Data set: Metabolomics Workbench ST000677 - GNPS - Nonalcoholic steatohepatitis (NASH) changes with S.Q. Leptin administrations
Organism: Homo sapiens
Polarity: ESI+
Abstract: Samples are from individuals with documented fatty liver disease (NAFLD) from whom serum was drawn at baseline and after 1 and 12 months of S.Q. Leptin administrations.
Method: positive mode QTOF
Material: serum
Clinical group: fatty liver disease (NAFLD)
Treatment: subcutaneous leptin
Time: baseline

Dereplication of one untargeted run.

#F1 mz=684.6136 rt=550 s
small peaks, up to 15% at m/z 495.4409 [C31H59O4+] / 467.4078 [C29H55O4+] / 383.3154 / 239.2367.
mid-size peaks, 15 to 50% at m/z 551.5044 [C35H67O4+] / 523.4698 [C33H63O4+] / 439.3780 [C27H51O4+].
big peaks, over 50% at m/z 684.6148 [precursor] / 411.3476 [C25H47O4+].
-> Lipid: TG 38:0 (C41H78O6, [M+NH4]+). Sum composition; the individual chains are not resolved.

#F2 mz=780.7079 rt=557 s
small peaks, up to 15% at m/z 763.6559 / 763.6277 / 762.6493 / 727.6182 / 698.5863 / 679.6242 / 679.6033 / 640.6163 / 597.4874 / 575.4969 / 521.4548 [C33H61O4+] / 507.3961 / 502.5057 / 495.4368 / 493.4245 / 313.2689 / 184.0724 / 88.1132.
mid-size peaks, 15 to 50% at m/z 745.6243 / 721.4865 / 551.5038 [C35H67O4+] / 549.4856 [C35H65O4+] / 523.4684 [C33H63O4+].
big peaks, over 50% at m/z 577.5174 [C37H69O4+].
-> Lipid: TG 45:1 (C48H90O6, [M+NH4]+). Only the total of carbons and double bonds is known.

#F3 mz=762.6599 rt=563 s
small peaks, up to 15% at m/z 760.2320 / 745.6304 [C47H85O6+ (loss of NH3)] / 727.6258 [C47H83O5+ (loss of H2O + NH3)] / 680.6240 / 603.5393 / 601.5198 [C39H69O4+] / 577.5197 / 575.5048 [C37H67O4+] / 573.4888 [C37H65O4+] / 549.4892 [C35H65O4+] / 547.4729 [C35H63O4+] / 545.4581 [C35H61O4+] / 521.4550 [C33H61O4+] / 519.4420 [C33H59O4+] / 517.4267 [C33H57O4+] / 495.4418 / 493.4250 [C31H57O4+] / 491.4103 [C31H55O4+] / 467.4107 [C29H55O4+] / 465.3944 [C29H53O4+] / 463.3791 [C29H51O4+] / 439.3788 / 313.2745 / 263.2372 / 261.2221 [C18H29O+] / 243.2109 / 184.0730.
mid-size peaks, 15 to 50% at m/z 489.3954 [C31H53O4+].
big peaks, over 50% at m/z 762.6606 [precursor].
-> Level 3: TG 44:3 | C47H84O6 | [M+NH4]+.

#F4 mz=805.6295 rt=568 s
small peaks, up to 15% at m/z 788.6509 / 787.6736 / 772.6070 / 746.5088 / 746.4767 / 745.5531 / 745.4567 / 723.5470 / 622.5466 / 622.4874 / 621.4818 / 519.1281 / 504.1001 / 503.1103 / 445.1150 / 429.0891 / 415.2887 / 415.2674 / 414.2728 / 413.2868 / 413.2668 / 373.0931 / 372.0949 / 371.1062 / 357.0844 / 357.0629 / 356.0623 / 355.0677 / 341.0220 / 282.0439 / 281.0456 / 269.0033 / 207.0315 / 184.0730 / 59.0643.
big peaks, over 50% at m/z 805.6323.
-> Unassigned.

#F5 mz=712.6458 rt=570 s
small peaks, up to 15% at m/z 495.4405 [C31H59O4+] / 411.3467.
mid-size peaks, 15 to 50% at m/z 551.5034 [C35H67O4+] / 523.4718 [C33H63O4+] / 467.4096 [C29H55O4+].
big peaks, over 50% at m/z 712.6454 [precursor] / 439.3785 [C27H51O4+].
-> [M+NH4]+ of TG 40:0, C43H82O6 (rule-based lipid annotation).

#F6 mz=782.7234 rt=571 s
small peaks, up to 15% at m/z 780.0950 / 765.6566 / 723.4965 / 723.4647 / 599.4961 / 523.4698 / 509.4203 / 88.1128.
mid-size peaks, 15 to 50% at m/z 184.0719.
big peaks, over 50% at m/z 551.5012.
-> Unknown.

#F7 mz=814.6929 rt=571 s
small peaks, up to 15% at m/z 812.0958 / 797.6664 [C51H89O6+ (loss of NH3)] / 779.6506 [C51H87O5+ (loss of H2O + NH3)] / 625.5157 [C41H69O4+] / 603.5381 / 601.5160 [C39H69O4+] / 599.5033 [C39H67O4+] / 597.4883 [C39H65O4+] / 575.5020 [C37H67O4+] / 573.4927 / 571.4715 [C37H63O4+] / 569.4584 [C37H61O4+] / 549.4907 / 547.4705 [C35H63O4+] / 545.4566 [C35H61O4+] / 543.4422 [C35H59O4+] / 541.4251 [C35H57O4+] / 521.4572 [C33H61O4+] / 519.4407 [C33H59O4+] / 517.4231 [C33H57O4+] / 515.4083 [C33H55O4+] / 493.4256 [C31H57O4+] / 491.4109 [C31H55O4+] / 337.2714 [C21H37O3+] / 261.2216 [C18H29O+] / 259.2030 / 184.0729.
big peaks, over 50% at m/z 814.6885 [precursor].
-> Lipid: TG 48:5 (C51H88O6, [M+NH4]+).

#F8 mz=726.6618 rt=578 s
small peaks, up to 15% at m/z 565.5184 [C36H69O4+] / 523.4700 [C33H63O4+] / 509.4554 [C32H61O4+] / 495.4374 [C31H59O4+] / 481.4265 [C30H57O4+] / 439.3812 / 425.3664.
mid-size peaks, 15 to 50% at m/z 551.5051 [C35H67O4+] / 537.4851 [C34H65O4+] / 467.4086 [C29H55O4+] / 453.3944 [C28H53O4+].
big peaks, over 50% at m/z 726.6629 [precursor].
-> Lipid: TG 41:0 (C44H84O6, [M+NH4]+).

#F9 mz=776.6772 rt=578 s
small peaks, up to 15% at m/z 774.2036 / 759.6458 / 603.5361 [C39H71O4+] / 591.5245 / 589.5215 / 577.5220 [C37H69O4+] / 573.6735 / 563.4908 / 549.4839 / 547.4797 / 522.5186 / 521.4508 / 509.4530 / 505.4270 [C32H57O4+] / 503.4108 [C32H55O4+] / 502.4947 [C34H64NO+] / 479.4078 [C30H55O4+] / 477.3956 [C30H53O4+] / 313.2666 / 264.2675 [C18H34N+].
mid-size peaks, 15 to 50% at m/z 758.7419 / 575.5029 [C37H67O4+].
big peaks, over 50% at m/z 776.6763 [precursor].
-> Level 3: TG 45:3 | C48H86O6 | [M+NH4]+. Only the total of carbons and double bonds is known.

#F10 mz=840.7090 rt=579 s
small peaks, up to 15% at m/z 838.0478 / 838.0201 / 823.6823 [C53H91O6+ (loss of NH3)] / 805.6682 [C53H89O5+ (loss of H2O + NH3)] / 625.5177 [C41H69O4+] / 623.5023 [C41H67O4+] / 601.5219 [C39H69O4+] / 599.5050 [C39H67O4+] / 597.4911 / 595.4698 [C39H63O4+] / 575.5041 [C37H67O4+] / 573.4866 [C37H65O4+] / 571.4744 [C37H63O4+] / 569.4556 [C37H61O4+] / 567.4423 [C37H59O4+] / 549.4830 / 547.4734 [C35H63O4+] / 545.4543 [C35H61O4+] / 543.4412 [C35H59O4+] / 541.4265 [C35H57O4+] / 519.4402 [C33H59O4+] / 493.4247 [C31H57O4+] / 339.2883 [C21H39O3+] / 337.2749 [C21H37O3+] / 313.2751 [C19H37O3+] / 311.2579 / 287.2350 / 285.2267 / 267.2118 [C20H27+] / 257.2108 [C15H29O3+] / 201.1635.
mid-size peaks, 15 to 50% at m/z 521.4566 [C33H61O4+].
big peaks, over 50% at m/z 840.7088 [precursor].
-> triacylglycerol; TG 50:6; C53H90O6; [M+NH4]+.

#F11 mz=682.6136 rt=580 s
small peaks, up to 15% at m/z 665.4576 / 297.2423 [C18H33O3+] / 279.2332 / 161.1309.
mid-size peaks, 15 to 50% at m/z 682.6110 [precursor] / 665.5884 [C45H77O3+ (loss of NH3)].
big peaks, over 50% at m/z 369.3524 [C27H45+].
-> Lipid CE 18:2;O (C45H76O3, [M+NH4]+); chains and positions are not fixed. (p = 0.99)

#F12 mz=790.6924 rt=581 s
small peaks, up to 15% at m/z 788.1766 / 773.6683 [C49H89O6+ (loss of NH3)] / 755.6492 / 603.5334 [C39H71O4+] / 577.5200 [C37H69O4+] / 549.4857 [C35H65O4+] / 547.4716 [C35H63O4+] / 523.4738 / 521.4556 [C33H61O4+] / 519.4406 [C33H59O4+] / 489.3951 [C31H53O4+] / 467.4083 [C29H55O4+] / 339.2863 / 337.2750 / 317.2452 / 313.2747 [C19H37O3+] / 285.2419 / 263.2380 [C18H31O+] / 261.2192 / 243.2098.
mid-size peaks, 15 to 50% at m/z 601.5187 [C39H69O4+] / 575.5034 [C37H67O4+] / 573.4884 [C37H65O4+] / 545.4566 [C35H61O4+] / 517.4249 [C33H57O4+] / 495.4404 [C31H59O4+] / 493.4243 [C31H57O4+] / 491.4095 [C31H55O4+].
big peaks, over 50% at m/z 790.6919 [precursor].
-> Lipid: TG 46:3 (C49H88O6, [M+NH4]+).

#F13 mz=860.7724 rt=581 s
small peaks, up to 15% at m/z 825.6982 / 603.5331 [C39H71O4+] / 601.5153 [C39H69O4+] / 587.4663 / 577.5178 [C37H69O4+] / 573.4890 [C37H65O4+] / 561.4532 / 547.4698 / 313.2728 / 88.1127.
mid-size peaks, 15 to 50% at m/z 843.7072 / 575.5037 [C37H67O4+].
big peaks, over 50% at m/z 549.4876 [C35H65O4+].
-> Lipid: TG 51:3 (C54H98O6, [M+NH4]+).

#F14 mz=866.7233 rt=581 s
small peaks, up to 15% at m/z 863.9605 / 849.6962 [C55H93O6+ (loss of NH3)] / 831.6856 [C55H91O5+ (loss of H2O + NH3)] / 623.5049 [C41H67O4+] / 621.4842 [C41H65O4+] / 601.5160 [C39H69O4+] / 599.5019 [C39H67O4+] / 597.4866 [C39H65O4+] / 595.4723 [C39H63O4+] / 593.5127 [C37H69O5+] / 593.4467 / 579.5349 / 573.4860 [C37H65O4+] / 571.4710 [C37H63O4+] / 569.4573 [C37H61O4+] / 567.4399 [C37H59O4+] / 565.4847 / 551.5005 [C35H67O4+] / 549.4857 [C35H65O4+] / 547.4704 [C35H63O4+] / 545.4562 [C35H61O4+] / 519.4418 [C33H59O4+] / 339.2883 [C21H39O3+] / 337.2731 [C21H37O3+] / 311.2599 / 285.2231 / 267.2111 [C20H27+] / 259.2067 [C18H27O+].
big peaks, over 50% at m/z 866.7219 [precursor].
-> [M+NH4]+ of TG 52:7, C55H92O6 (rule-based lipid annotation). Sum composition; the individual chains are not resolved.

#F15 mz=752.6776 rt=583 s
small peaks, up to 15% at m/z 735.6523 [C46H87O6+ (loss of NH3)] / 591.5359 [C38H71O4+] / 565.5215 / 563.5036 [C36H67O4+] / 551.5016 [C35H67O4+] / 549.4911 / 537.4897 [C34H65O4+] / 535.4727 [C34H63O4+] / 521.4583 / 509.4603 / 507.4440 / 495.4395 [C31H59O4+] / 493.4243 [C31H57O4+] / 481.4247 [C30H57O4+] / 467.4113 [C29H55O4+] / 465.3950 [C29H53O4+] / 451.3752.
mid-size peaks, 15 to 50% at m/z 577.5193 [C37H69O4+] / 479.4111 [C30H55O4+] / 453.3938 [C28H53O4+].
big peaks, over 50% at m/z 752.6768 [precursor].
-> Lipid: TG 43:1 (C46H86O6, [M+NH4]+). Only the total of carbons and double bonds is known.

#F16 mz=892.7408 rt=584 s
small peaks, up to 15% at m/z 889.8849 / 875.7172 / 857.7045 [C57H93O5+ (loss of H2O + NH3)] / 647.5025 [C43H67O4+] / 623.5016 [C41H67O4+] / 621.4908 [C41H65O4+] / 619.5300 [C39H71O5+] / 605.5553 / 601.5153 [C39H69O4+] / 599.5045 [C39H67O4+] / 597.4888 [C39H65O4+] / 595.4719 [C39H63O4+] / 593.5127 [C37H69O5+] / 591.4956 [C37H67O5+] / 579.5244 / 577.5179 [C37H69O4+] / 575.5031 [C37H67O4+] / 573.4879 [C37H65O4+] / 571.4731 [C37H63O4+] / 545.4543 [C35H61O4+] / 339.2891 / 337.2753 / 311.2618 / 285.2227 / 261.2212 [C18H29O+] / 259.2070 [C18H27O+].
big peaks, over 50% at m/z 892.7397 [precursor].
-> [M+NH4]+ of TG 54:8, C57H94O6 (rule-based lipid annotation).

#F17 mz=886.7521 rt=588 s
small peaks, up to 15% at m/z 851.7143 [C55H95O6+ (loss of H2O + NH3)] / 613.4839 [C39H65O5+] / 603.5353 [C39H71O4+] / 601.5154 / 599.5027 / 589.4840 / 587.4670 / 573.4850 / 313.2736.
mid-size peaks, 15 to 50% at m/z 869.7228 [C55H97O7+ (loss of NH3)].
big peaks, over 50% at m/z 886.7504 [precursor] / 577.5184 [C37H69O4+] / 575.5034 [C37H67O4+].
-> Best ion formula, uncertain: C55H100NO7+.

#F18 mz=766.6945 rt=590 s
small peaks, up to 15% at m/z 764.2416 / 749.6640 [C47H89O6+ (loss of NH3)] / 605.5493 / 551.5027 [C35H67O4+] / 465.3929 [C29H53O4+] / 265.2512 / 239.2366 / 155.1420.
mid-size peaks, 15 to 50% at m/z 523.4716 [C33H63O4+] / 495.4395 [C31H59O4+].
big peaks, over 50% at m/z 766.6906 [precursor] / 577.5178 [C37H69O4+] / 549.4871 [C35H65O4+] / 521.4557 [C33H61O4+] / 493.4237 [C31H57O4+] / 467.4085 [C29H55O4+].
-> Level 3: TG 44:1 | C47H88O6 | [M+NH4]+.
